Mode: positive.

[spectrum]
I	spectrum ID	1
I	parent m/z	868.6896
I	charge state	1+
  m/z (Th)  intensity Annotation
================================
  184.0732       70.6 C5H15NO4P+
  257.1692        2.2
  277.2222        1.9
  285.1862        4.5 C19H25O2+
  312.2420        2.1
  573.4556        1.8
  587.5058        1.9
  611.4574        3.0
  727.6148        4.1 C47H84O3P+
  868.6802      100.0 C50H95NO8P+ precursor
Result: [M+H]+ of PC 42:3, C50H94NO8P (rule-based lipid annotation). Only the total of carbons and double bonds is known. It comes off at 426 s.

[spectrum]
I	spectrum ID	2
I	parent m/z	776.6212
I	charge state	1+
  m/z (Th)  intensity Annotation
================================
  184.0725       75.3 C5H15NO4P+
  185.0751        1.7
  186.0770        2.2
  313.2696        3.8
  385.2720        2.2
  479.3740        3.1
  519.4331        1.7
  596.5861        2.0
  744.5684        2.1
  776.6178      100.0 C43H87NO8P+ precursor
Result: phosphatidylcholine; PC 35:0; C43H86NO8P; [M+H]+. Only the total of carbons and double bonds is known. It comes off at 413 s.

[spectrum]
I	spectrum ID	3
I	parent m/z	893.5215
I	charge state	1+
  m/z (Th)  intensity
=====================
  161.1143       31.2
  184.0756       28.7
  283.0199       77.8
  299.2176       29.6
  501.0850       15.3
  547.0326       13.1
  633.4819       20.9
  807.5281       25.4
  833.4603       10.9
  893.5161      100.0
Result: No confident match or formula. It comes off at 334 s.

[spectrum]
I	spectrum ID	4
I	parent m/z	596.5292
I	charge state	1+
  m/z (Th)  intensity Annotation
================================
   71.0839       23.6
  245.2241       27.2
  265.2534       19.3 C18H33O+
  297.2426       44.9 C18H33O3+
  299.2573      100.0 C18H35O3+
  311.2568       24.1 C19H35O3+
  325.2754       49.9
  337.2750       84.7 C21H37O3+
  339.2887       41.0 C21H39O3+
  561.4874       84.8 C36H65O4+ loss of H2O + NH3
Result: Composition C36H70NO5+; not identified further. (p = 0.99). It comes off at 399 s.

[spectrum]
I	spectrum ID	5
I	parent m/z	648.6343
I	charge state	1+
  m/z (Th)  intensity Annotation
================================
   85.1007        4.4   C6H13+
  252.2687        7.5 C17H34N+
  264.2686      100.0 C18H34N+
  265.2736        5.5
  281.2654        3.5
  282.2781       12.8 C18H36NO+
  283.2806        3.1
  612.6074        5.5 C42H78NO+ loss of 2 H2O
  630.6188       28.3 C42H80NO2+ loss of H2O
  631.6185        4.5
Result: Fragments are those of a ceramide. Mass fits Cer 18:1;O2/24:1, C42H81NO3, as [M+H]+. It comes off at 430 s.

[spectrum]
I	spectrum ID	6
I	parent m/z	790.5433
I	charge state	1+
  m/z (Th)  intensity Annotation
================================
   87.0421        4.4
  124.9991        6.8 C2H6O4P+
  140.1166        3.7
  184.0733      100.0 C5H15NO4P+
  506.3201        2.6
  601.5176       16.1 C39H69O4+
  623.0331        2.8
  692.4797        2.7
  731.3988        2.9
  790.5364       45.0 C45H77NO8P+ precursor
Result: Composition C45H77NO8P+; not identified further. (p = 0.98). It comes off at 344 s.

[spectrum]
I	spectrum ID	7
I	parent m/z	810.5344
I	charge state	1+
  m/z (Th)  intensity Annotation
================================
  124.9995       15.8
  163.1458       13.4
  184.0734      100.0
  207.9958       22.3
  215.1643       12.0 C12H23O3+
  224.1390       17.5 C13H20O3+•
  354.1329       13.9
  625.5199       47.2
  626.5227       27.3 C37H73NO4P+
  669.4908       42.2
Result: Fragments are those of a phosphatidylserine. Mass fits PS 38:5, C44H76NO10P, as [M+H]+. It comes off at 354 s.

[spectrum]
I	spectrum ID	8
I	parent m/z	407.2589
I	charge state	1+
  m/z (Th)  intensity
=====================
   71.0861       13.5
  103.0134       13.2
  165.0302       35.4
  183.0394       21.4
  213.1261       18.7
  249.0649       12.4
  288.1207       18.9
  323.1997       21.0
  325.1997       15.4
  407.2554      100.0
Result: Unknown. It comes off at 237 s.

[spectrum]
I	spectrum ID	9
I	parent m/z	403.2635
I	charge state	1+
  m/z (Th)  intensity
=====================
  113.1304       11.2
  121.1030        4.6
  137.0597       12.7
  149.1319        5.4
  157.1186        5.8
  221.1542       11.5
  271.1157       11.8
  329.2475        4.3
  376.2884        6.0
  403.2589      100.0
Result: No confident match or formula. It comes off at 294 s.

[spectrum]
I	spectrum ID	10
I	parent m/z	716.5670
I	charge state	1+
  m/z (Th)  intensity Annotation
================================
  104.1080       13.1
  184.0722      100.0 C5H15NO4P+
  480.3412        9.5 C24H51NO6P+
  519.4916        7.5
  520.5095        8.1 C34H66NO2+
  536.5016        7.6 C34H66NO3+
  575.4983        8.3
  699.5896        4.6
  716.5563       14.7 C40H79NO7P+ precursor
Result: Level 3: PC O-32:2 | C40H78NO7P | [M+H]+. It comes off at 376 s.

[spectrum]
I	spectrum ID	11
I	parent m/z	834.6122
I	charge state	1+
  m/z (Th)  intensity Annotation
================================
   60.0804        2.8  C3H10N+
   86.0945        2.2
  184.0726       50.2 C5H15NO4P+
  264.2676        2.2 C18H34N+
  313.2759        3.4
  377.3338        1.8
  694.5848        2.0
  746.5546        1.5
  753.4555        3.3
  834.6066      100.0 C48H85NO8P+ precursor
Result: PC 40:6, C48H84NO8P, [M+H]+; phosphatidylcholine by its class-specific fragments. It comes off at 410 s.

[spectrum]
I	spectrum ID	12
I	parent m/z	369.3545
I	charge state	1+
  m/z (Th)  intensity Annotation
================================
   71.0857       12.6   C5H11+
   95.0851       30.5   C7H11+
  105.0697       15.0    C8H9+
  109.1002        8.7   C8H13+
  133.1009       23.8  C10H13+
  135.1169       27.0  C10H15+
  203.1799       10.9  C15H23+
  243.2059       16.7
  287.2759       11.1
  369.3503      100.0 C27H45+ precursor
Result: Composition C27H45+; not identified further. (p = 0.94). It comes off at 415 s.

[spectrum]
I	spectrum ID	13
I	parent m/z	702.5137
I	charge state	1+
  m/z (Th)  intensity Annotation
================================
   72.0655        8.8
   89.0593       16.6
  184.0722       39.1 C5H15NO4P+
  283.2846        7.0
  341.3033        8.7 C21H41O3+
  356.2846       11.0
  371.2204        8.0
  372.0979       15.3
  503.2991       14.3 C25H46NO7P+•
  702.5156      100.0
Result: Level 3: PC 30:2 | C38H72NO8P | [M+H]+. Sum composition; the individual chains are not resolved. It comes off at 337 s.

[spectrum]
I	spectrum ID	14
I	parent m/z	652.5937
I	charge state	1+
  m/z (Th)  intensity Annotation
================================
  265.2502       17.6
  325.2741       37.8 C20H37O3+
  339.2896       68.8 C21H39O3+
  353.3061       24.7 C22H41O3+
  355.3201       25.0 C22H43O3+
  367.3194       25.7 C23H43O3+
  395.3572       17.4
  617.5499      100.0 C40H73O4+ loss of H2O + NH3
  618.5549       23.2
  634.6114       17.5
Result: Fragments are those of a diacylglycerol. Mass fits DG 37:2, C40H74O5, as [M+NH4]+. It comes off at 425 s.

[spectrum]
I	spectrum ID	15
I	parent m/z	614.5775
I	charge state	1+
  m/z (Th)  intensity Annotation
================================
  109.1008        7.1   C8H13+
  115.0384        9.3  C5H7O3+
  307.1893        6.3
  313.2730       77.5 C19H37O3+
  314.2742       18.4
  327.2905        6.6 C20H39O3+
  341.3062      100.0 C21H41O3+
  415.2592       15.6
  579.5354       89.9 C37H71O4+ loss of H2O + NH3
  580.5416       28.1
Result: Lipid: DG 16:0_18:0 (C37H72O5, [M+NH4]+). The spectrum gives chain length, not branching or attachment site. It comes off at 434 s.

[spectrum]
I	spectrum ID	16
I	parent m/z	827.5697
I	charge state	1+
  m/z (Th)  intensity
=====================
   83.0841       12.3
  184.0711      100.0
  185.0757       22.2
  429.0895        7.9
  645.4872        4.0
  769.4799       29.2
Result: Not annotated. It comes off at 380 s.

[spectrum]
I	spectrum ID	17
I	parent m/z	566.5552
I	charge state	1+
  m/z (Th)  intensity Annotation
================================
  121.1009        3.3
  247.2379        4.6
  252.2661        6.7
  264.2688       50.6 C18H34N+
  282.2794        3.6
  284.2948        4.0 C18H38NO+
  518.5320        3.9
  530.5284       11.6 C36H68NO+ loss of 2 H2O
  548.5406      100.0 C36H70NO2+ loss of H2O
  549.5448       13.9
Result: Fragments are those of a ceramide. Mass fits Cer 18:1;O2/18:0, C36H71NO3, as [M+H]+. Double-bond positions are not determined. It comes off at 407 s.

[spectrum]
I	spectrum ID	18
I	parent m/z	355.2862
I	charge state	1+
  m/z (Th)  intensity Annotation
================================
   95.0861       20.5   C7H11+
  101.0601       24.5  C5H9O2+
  111.1163       10.7   C8H15+
  121.0647       12.0   C8H9O+
  180.1104       12.7
  189.1615       15.6
  245.2248       16.9  C18H29+
  273.1796       10.7
  337.2758       11.4
  355.2821      100.0 C21H39O4+ precursor
Result: Composition C21H39O4+; not identified further. (p = 0.96). It comes off at 232 s.

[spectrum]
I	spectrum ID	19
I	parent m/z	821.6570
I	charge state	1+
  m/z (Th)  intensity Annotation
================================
   86.0947        6.7
  184.0728       57.0
  638.5846       25.1
  640.6044        7.0 C43H78NO2+
  680.5700       16.1
  681.5799       13.3
  762.5773       54.5 C43H82NNaO6P+ loss of C3H9N
  763.5798       12.3
  779.5495        6.5
  821.6511      100.0 C46H91N2NaO6P+ precursor
Result: Composition C46H91N2NaO6P+; not identified further. (p = 0.97). It comes off at 414 s.

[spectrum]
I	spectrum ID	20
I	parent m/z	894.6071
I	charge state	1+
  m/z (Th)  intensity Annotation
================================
  184.0727       19.8 C5H15NO4P+
  184.1407        1.3
  185.0758        4.2
  272.2087        4.0
  309.2753        2.2
  310.2858        7.5
  894.5966      100.0 C53H85NO8P+ precursor
Result: Formula only (level 4): ion C53H85NO8P+; adduct uncertain. It comes off at 350 s.

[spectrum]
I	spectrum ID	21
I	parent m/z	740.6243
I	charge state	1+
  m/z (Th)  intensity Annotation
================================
   69.0707       12.5    C5H9+
   79.0553        7.2
   81.0691       11.0    C6H9+
   95.0842        7.9
  185.1337        7.4
  293.2273       11.6  C22H29+
  311.2347       13.0 C22H31O+
  385.2756       18.5
  395.3526      100.0 C25H47O3+
  396.3564       11.7
Result: [M+NH4]+ of DG 22:1_22:6, C47H78O5 (rule-based lipid annotation). Double-bond positions are not determined. It comes off at 427 s.

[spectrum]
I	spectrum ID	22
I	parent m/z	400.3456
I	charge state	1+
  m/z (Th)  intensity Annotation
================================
   60.0808       21.2  C3H10N+
   69.0720        3.8
   85.0284       15.8  C4H5O2+
   95.0844       10.3   C7H11+
  192.0591        6.8
  271.1121       14.9
  319.1585       10.5
  341.2663       18.6 C20H37O4+ loss of C3H9N
  400.3415      100.0 C23H46NO4+ precursor
Result: Fragments are those of a acylcarnitine. Mass fits CAR 16:0, C23H45NO4, as [M+H]+. Branching and the place of the chain on the backbone are not determined. It comes off at 208 s.

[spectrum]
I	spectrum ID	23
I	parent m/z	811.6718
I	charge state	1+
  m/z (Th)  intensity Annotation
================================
   86.0962       12.8  C5H12N+
  146.9802        9.4
  184.0731      100.0 C5H15NO4P+
  606.5554        3.7
  628.5346       12.7
  751.5227        3.4
  752.5286       29.6
  753.5276        2.6
Result: [M+H]+ of SM 42:3;O2, C47H91N2O6P. (p = 0.97). It comes off at 412 s.

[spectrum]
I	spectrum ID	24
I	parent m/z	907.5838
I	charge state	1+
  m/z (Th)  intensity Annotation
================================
   62.0608       27.3  C2H8NO+
  216.0622        2.1
  313.2751       33.8
  393.2375        3.9
  418.2775        4.0
  436.2811       24.5 C21H43NO6P+
  437.2799        3.2
  454.2920      100.0
  455.2985        9.5
  847.5120        3.9
Result: Composition C42H89N2O14P2+; not identified further. (p = 1.00). It comes off at 221 s.

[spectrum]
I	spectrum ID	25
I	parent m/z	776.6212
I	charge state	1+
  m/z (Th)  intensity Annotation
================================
   69.0317        8.5
  110.1042        6.8
  144.0918        5.9
  147.9866       12.6
  169.0986        7.6 C6H18O3P+
  184.0721      100.0 C5H15NO4P+
  386.2773       10.1
  635.5304       16.6
  775.0364        5.3
  776.6138       36.1 C43H87NO8P+ precursor
Result: Fragments are those of a phosphatidylcholine. Mass fits PC 35:0, C43H86NO8P, as [M+H]+. Only the total of carbons and double bonds is known. It comes off at 388 s.

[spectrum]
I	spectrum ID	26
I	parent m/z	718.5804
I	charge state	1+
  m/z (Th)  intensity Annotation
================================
   71.0707        7.7
  184.0731      100.0 C5H15NO4P+
  185.0755        7.3
  306.2793        3.6
  577.5139       10.6
  718.5697       14.1 C40H81NO7P+ precursor
Result: ether phosphatidylcholine; PC O-32:1; C40H80NO7P; [M+H]+. Sum composition; the individual chains are not resolved. It comes off at 389 s.

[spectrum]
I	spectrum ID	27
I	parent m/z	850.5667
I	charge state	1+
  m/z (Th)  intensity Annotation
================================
   86.0958       16.3
  184.0723       21.8
  355.0658        9.4
  368.3166       12.0 C22H42NO3+
  398.2733        6.8
  511.4411       15.3
  651.5239        6.2
  665.5486      100.0
  666.5606       11.7 C40H77NO4P+
  792.5459       12.2
Result: [M+H]+ of PS 41:6, C47H80NO10P (rule-based lipid annotation). Only the total of carbons and double bonds is known. It comes off at 361 s.

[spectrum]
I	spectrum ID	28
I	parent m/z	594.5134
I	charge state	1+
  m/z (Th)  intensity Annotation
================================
   95.0848       37.7   C7H11+
  205.1895       35.2
  225.2187       24.0
  261.2200       21.9 C18H29O+
  299.2603      100.0 C21H33N+•
  317.2490       29.1 C21H33O2+
  335.2624       36.2
  337.2707       42.7
  349.2728       21.5 C22H37O3+
  559.4719       33.6 C36H63O4+ loss of H2O + NH3
Result: Composition C36H68NO5+; not identified further. (p = 1.00). It comes off at 385 s.

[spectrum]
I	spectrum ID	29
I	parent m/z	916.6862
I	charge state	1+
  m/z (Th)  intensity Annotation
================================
   86.0951        7.7
  125.0013        2.1
  184.0716      100.0 C9H12O4+•
  856.6050        3.4
  916.6780       71.8 C54H95NO8P+ precursor
Result: Level 3: PC 46:7 | C54H94NO8P | [M+H]+. It comes off at 418 s.

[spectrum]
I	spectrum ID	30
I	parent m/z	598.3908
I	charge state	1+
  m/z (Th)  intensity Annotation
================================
   86.0949       15.0
   89.0582       10.7
  104.1064       36.5 C5H14NO+
  124.9981        5.2
  128.1040        7.1
  167.9769        7.0
  184.0742      100.0
  357.0643        6.4
  505.3431        4.9 C30H50O4P+ loss of C2H7NO3
  598.3885       24.8 C32H57NO7P+ precursor
Result: Fragments are those of a lysophosphatidylcholine. Mass fits LPC 24:5, C32H56NO7P, as [M+H]+. The chain is known only by its carbons and double bonds. It comes off at 229 s.

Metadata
Instrument: 6560 Q-TOF LC/MS
Study design: Untargeted LC-HRMS lipidomics platform applied to zebrafish liver tissue.
Sample metadata: run type: pooled QC
Data set: Lipidomics of zebrafish liver tissues
Repository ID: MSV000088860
